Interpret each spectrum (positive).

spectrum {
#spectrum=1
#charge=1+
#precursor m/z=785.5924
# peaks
81.0701 [31] = C6H9+
95.0856 [6] = C7H11+
107.0855 [5] = C8H11+
109.1012 [5] = C8H13+
121.1012 [6] = C9H13+
133.1012 [5] = C10H13+
135.1168 [16] = C10H15+
147.1168 [7] = C11H15+
149.1326 [8] = C11H17+
161.1326 [23] = C12H17+
163.1482 [4] = C12H19+
175.1482 [10] = C13H19+
181.1223 [5] = C11H17O2+
189.1638 [7] = C14H21+
201.1637 [5] = C15H21+
215.1797 [6] = C16H23+
221.1538 [11] = C14H21O2+
247.1691 [5] = C16H23O2+
275.2002 [7] = C18H27O2+
339.2684 [7] = C24H35O+
357.2791 [100] = C24H37O2+
358.2824 [23]
}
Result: Ion formula C48H81O8+; adduct and structure open. Class: Steroids and steroid derivatives. Estimated probability 1.00. Retention 4.4 min.
Candidates for C24H40O4 [2M+H]+, with the chance of each: Hyodeoxycholic acid, CC(CCC(=O)O)C1CCC2C3CC(O)C4CC(O)CCC4(C)C3CCC12C, p=30%; ChenoDeoxyCholic acid, CC(CCC(=O)O)C1CCC2C3C(O)CC4CC(O)CCC4(C)C3CCC12C, p=12%; CC(CCC(=O)O)C1CCC2C3CCC4CC(O)CCC4(C)C3C(O)CC12C, p=4%; something else, p=54%

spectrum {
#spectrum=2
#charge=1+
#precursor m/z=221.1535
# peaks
67.0547 [23] = C5H7+ (loss of C9H14O2)
79.0544 [20] = C6H7+ (loss of C8H14O2)
81.0700 [22] = C6H9+ (loss of C8H12O2)
83.0856 [11] = C6H11+ (loss of C8H10O2)
90.9767 [12]
91.0542 [19] = C7H7+ (loss of C7H14O2)
93.0700 [90] = C7H9+ (loss of C7H12O2)
95.0856 [26] = C7H11+ (loss of C7H10O2)
105.0698 [19] = C8H9+ (loss of C6H12O2)
107.0856 [33] = C8H11+ (loss of C6H10O2)
109.1014 [12] = C8H13+ (loss of C6H8O2)
119.0857 [38] = C9H11+ (loss of C5H10O2)
121.1012 [22] = C9H13+ (loss of C5H8O2)
123.0806 [18] = C8H11O+ (loss of C6H10O)
133.1011 [13] = C10H13+ (loss of C4H8O2)
137.0961 [14] = C9H13O+ (loss of C5H8O)
159.1168 [12] = C12H15+ (loss of C2H6O2)
161.1325 [54] = C12H17+ (loss of C2H4O2)
175.1481 [44] = C13H19+ (loss of CH2O2)
185.1325 [33] = C14H17+ (loss of 2 H2O)
203.1434 [49] = C14H19O+ (loss of H2O)
221.1538 [100] = C14H21O2+ precursor
}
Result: Ion formula C14H21O2+; adduct and structure open. Estimated probability 1.00. Retention 4.3 min.

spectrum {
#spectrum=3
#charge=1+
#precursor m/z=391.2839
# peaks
81.0701 [12]
95.0856 [18] = C7H11+
107.0855 [24] = C8H11+
119.0856 [14] = C9H11+
121.1012 [24] = C9H13+
133.1012 [13] = C10H13+
145.1011 [13] = C11H13+
147.1168 [24] = C11H15+
159.1170 [14] = C12H15+
161.1326 [18] = C12H17+
199.1480 [12] = C15H19+ (loss of C9H20O4)
201.1638 [19] = C15H21+ (loss of C9H18O4)
215.1796 [76] = C16H23+ (loss of C8H16O4)
216.1830 [13]
309.2570 [30] = C23H33+ (loss of CH6O4)
327.2680 [100] = C23H35O+ (loss of CH2O2 + H2O)
328.2713 [31]
337.2522 [20] = C24H33O+ (loss of 3 H2O)
355.2634 [48] = C24H35O2+ (loss of 2 H2O)
356.2667 [14]
373.2739 [46] = C24H37O3+ (loss of H2O)
374.2771 [15]
}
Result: [M+H]+ of 12-Ketolithocholic acid (C24H38O4); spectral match. CC(CCC(=O)O)C1CCC2C3CCC4CC(O)CCC4(C)C3CC(=O)C12C. Retention 4.4 min.

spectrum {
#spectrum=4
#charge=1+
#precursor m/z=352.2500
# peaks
81.0701 [12] = C6H9+
93.0699 [12] = C7H9+
95.0856 [16] = C7H11+
105.0700 [9] = C8H9+
107.0856 [11] = C8H11+
109.1011 [10] = C8H13+
121.1012 [13] = C9H13+
133.1012 [8] = C10H13+
135.1170 [8] = C10H15+
145.1011 [11] = C11H13+
147.1167 [15] = C11H15+
149.1325 [8] = C11H17+
193.1225 [9] = C12H17O2+ (loss of C8H17NO2)
229.1954 [12] = C17H25+ (loss of C3H9NO4)
253.1951 [16] = C19H25+ (loss of CH9NO4)
271.2051 [32] = C19H27O+ (loss of CH7NO3)
287.1998 [10] = C19H27O2+ (loss of CH7NO2)
289.2156 [100] = C19H29O2+ (loss of CH5NO2)
290.2193 [22]
299.1997 [10] = C20H27O2+ (loss of 2 H2O + NH3)
317.2104 [13] = C20H29O3+ (loss of H2O + NH3)
335.2192 [22]
}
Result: Likely formula C20H30O4 ([M+NH4]+, ion C20H34NO4+). Estimated probability 0.98. Retention 4.4 min.

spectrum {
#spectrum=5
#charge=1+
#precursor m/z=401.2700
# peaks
81.0701 [36] = C6H9+
93.0699 [17] = C7H9+
95.0857 [31] = C7H11+
99.0807 [26]
107.0856 [21] = C8H11+
109.1012 [24] = C8H13+
119.0856 [19] = C9H11+
121.1014 [21] = C9H13+
123.1168 [12]
133.1014 [16] = C10H13+
135.1167 [13] = C10H15+
145.1016 [16] = C11H13+
147.1169 [19] = C11H15+
159.1174 [16] = C12H15+
161.1330 [13] = C12H17+
211.1479 [15] = C16H19+ (loss of C9H18O4)
257.1539 [13]
365.2481 [51] = C25H33O2+ (loss of 2 H2O)
366.2515 [15]
383.2579 [100] = C25H35O3+ (loss of H2O)
384.2613 [29]
401.2728 [41] = C25H37O4+ precursor
}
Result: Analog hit: 9-acetyl-17-hydroxy-10,14-dimethyl-20-oxahexacyclo[11.9.0.0<2,10>.0<4,9>.0<14, 19>.0<19,21>]docosane | CC(=O)C12CCCCC1CC1C3CC4OC45CC(O)CCC5(C)C3CCC12C | [M+H]+ | delta +13.9793 | +O -H2. Formula C25H36O4, [M+H]+. Treat the relationship as a lead only. Retention 4.4 min.

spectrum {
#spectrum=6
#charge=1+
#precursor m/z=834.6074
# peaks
180.1012 [5] = C10H14NO2+
245.1541 [5] = C16H21O2+
337.2523 [6] = C24H33O+
355.2635 [100] = C24H35O2+
356.2667 [23]
373.2740 [66] = C24H37O3+
374.2795 [13]
426.3212 [15] = C24H44NO5+
}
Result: Ion formula C48H84NO10+; adduct and structure open. Class: Steroids and steroid derivatives. Estimated probability 0.97. Retention 4.3 min.

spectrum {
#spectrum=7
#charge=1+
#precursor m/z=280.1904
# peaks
67.0546 [5] = C5H7+
81.0701 [9] = C6H9+ (loss of C10H17NO3)
95.0856 [6] = C7H11+ (loss of C9H15NO3)
127.0754 [10] = C7H11O2+ (loss of C9H15NO)
137.0962 [6] = C9H13O+ (loss of C7H13NO2)
149.0963 [100] = C10H13O+ (loss of C6H13NO2)
150.0996 [11]
201.1274 [4] = C14H17O+ (loss of C2H9NO2)
245.1537 [37] = C16H21O2+ (loss of H2O + NH3)
246.1570 [7]
263.1638 [5] = C16H23O3+ (loss of NH3)
}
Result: Likely formula C16H22O3 ([M+NH4]+, ion C16H26NO3+). Estimated probability 0.99. Retention 4.3 min.
Candidates for C16H22O3 [M+NH4]+, with the chance of each: CC(=CCc1c(O)cc(C)c(C)c1C)CCC(=O)O, p=9%; Cc1cc(C)c2c(c1C)OC(C)(CCC(=O)O)CC2 (in silico), p=7%; something else, p=84%

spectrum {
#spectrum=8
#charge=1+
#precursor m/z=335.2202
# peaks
93.0699 [29] = C7H9+
95.0856 [40] = C7H11+
107.0856 [26] = C8H11+
109.1013 [44] = C8H13+
121.1012 [26] = C9H13+
133.1013 [26] = C10H13+
135.1169 [33] = C10H15+
147.1170 [46] = C11H15+ (loss of C9H16O4)
149.1329 [26] = C11H17+ (loss of C9H14O4)
159.1165 [24] = C12H15+ (loss of C8H16O4)
193.1219 [28] = C12H17O2+ (loss of C8H14O2)
253.1948 [29] = C19H25+ (loss of CH6O4)
255.2111 [42] = C19H27+ (loss of CH4O4)
271.2058 [65] = C19H27O+ (loss of CH2O2 + H2O)
273.2210 [71] = C19H29O+ (loss of CH2O3)
289.2155 [76] = C19H29O2+ (loss of CH2O2)
299.2368 [26]
301.2155 [36]
317.2104 [30] = C20H29O3+ (loss of H2O)
317.2478 [26]
319.2263 [55]
335.2196 [100] = C20H31O4+ precursor
}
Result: Ion formula C20H31O4+; adduct and structure open. Estimated probability 0.99. Possibly an in-source product of scan 4. Retention 4.4 min.

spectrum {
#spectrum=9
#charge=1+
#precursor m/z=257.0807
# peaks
103.0542 [3] = C8H7+ (loss of C7H6O4)
131.0491 [32] = C9H7O+ (loss of C6H6O3)
132.0525 [3]
151.0390 [2] = C8H7O3+ (loss of C7H6O)
153.0182 [46] = C7H5O4+ (loss of C8H8)
154.0216 [3]
173.0596 [2] = C11H9O2+ (loss of C4H4O2)
257.0807 [100] = C15H13O4+ precursor
}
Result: [M+H]+ of Pinocembrin (C15H12O4); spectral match. O=C1CC(c2ccccc2)Oc2cc(O)cc(O)c21. Retention 4.4 min.

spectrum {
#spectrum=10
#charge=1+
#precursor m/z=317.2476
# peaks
81.0701 [12] = C6H9+
93.0699 [8] = C7H9+
95.0856 [12] = C7H11+
107.0856 [12] = C8H11+
109.1013 [9] = C8H13+
119.0855 [7] = C9H11+ (loss of C12H22O2)
121.1013 [17] = C9H13+ (loss of C12H20O2)
131.0855 [6] = C10H11+ (loss of C11H22O2)
133.1013 [8] = C10H13+ (loss of C11H20O2)
135.1169 [15] = C10H15+ (loss of C11H18O2)
147.1169 [16] = C11H15+ (loss of C10H18O2)
149.1326 [16] = C11H17+ (loss of C10H16O2)
159.1171 [6] = C12H15+ (loss of C9H18O2)
161.1327 [16] = C12H17+ (loss of C9H16O2)
175.1483 [15] = C13H19+ (loss of C8H14O2)
180.1019 [17]
253.1950 [10] = C19H25+ (loss of C2H8O2)
257.2263 [26] = C19H29+ (loss of C2H4O2)
271.2053 [11] = C19H27O+ (loss of C2H6O)
281.2260 [11] = C21H29+ (loss of 2 H2O)
299.2358 [11] = C21H31O+ (loss of H2O)
317.2467 [100] = C21H33O2+ precursor
}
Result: Ion formula C21H33O2+; adduct and structure open. Estimated probability 1.00. Retention 4.3 min.
Candidates, with the chance of each: 5beta-pregnan-3,20-dione, CC(=O)C1CCC2C3CCC4CC(=O)CCC4(C)C3CCC12C as [M+H]+, p=30%; CC(=O)C1(O)CCC2C3CCC4CC(O)CCC4(C)C3CCC21C as [M+H-H2O]+, p=11%; CC(=O)C1CCC2C3CC(=O)C4CCCCC4(C)C3CCC12C as [M+H]+, p=5%; something else, p=54%

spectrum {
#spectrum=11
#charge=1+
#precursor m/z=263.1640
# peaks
127.0755 [7] = C7H11O2+ (loss of C9H12O)
137.0961 [4] = C9H13O+ (loss of C7H10O2)
146.0602 [11]
149.0963 [100] = C10H13O+ (loss of C6H10O2)
150.0996 [11]
201.1276 [4] = C14H17O+ (loss of C2H6O2)
245.1537 [13] = C16H21O2+ (loss of H2O)
}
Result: Ion formula C16H23O3+; adduct and structure open. Estimated probability 1.00. Retention 4.3 min.

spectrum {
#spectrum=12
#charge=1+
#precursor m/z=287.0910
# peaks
119.0492 [3] = C8H7O+ (loss of C8H8O4)
147.0441 [43] = C9H7O2+ (loss of C7H8O3)
148.0474 [4]
153.0182 [13]
161.0598 [10]
167.0340 [57] = C8H7O4+ (loss of C8H8O)
168.0374 [5]
185.0445 [3]
287.0910 [100] = C16H15O5+ precursor
}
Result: [M+H]+ of Sakuranetin (C16H14O5); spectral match. COc1cc(O)c2c(c1)OC(c1ccc(O)cc1)CC2=O. Class: Phenylpropanoids and polyketides > Flavonoids. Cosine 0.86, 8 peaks. Retention 4.4 min.

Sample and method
Organism: Rattus norvegicus
MS platform: Q Exactive
Study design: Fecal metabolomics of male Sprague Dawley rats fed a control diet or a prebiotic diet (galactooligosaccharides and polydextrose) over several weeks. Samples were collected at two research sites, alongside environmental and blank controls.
Material: feces
Study: ONR RatStudy
Keywords: Sleep Deprivation
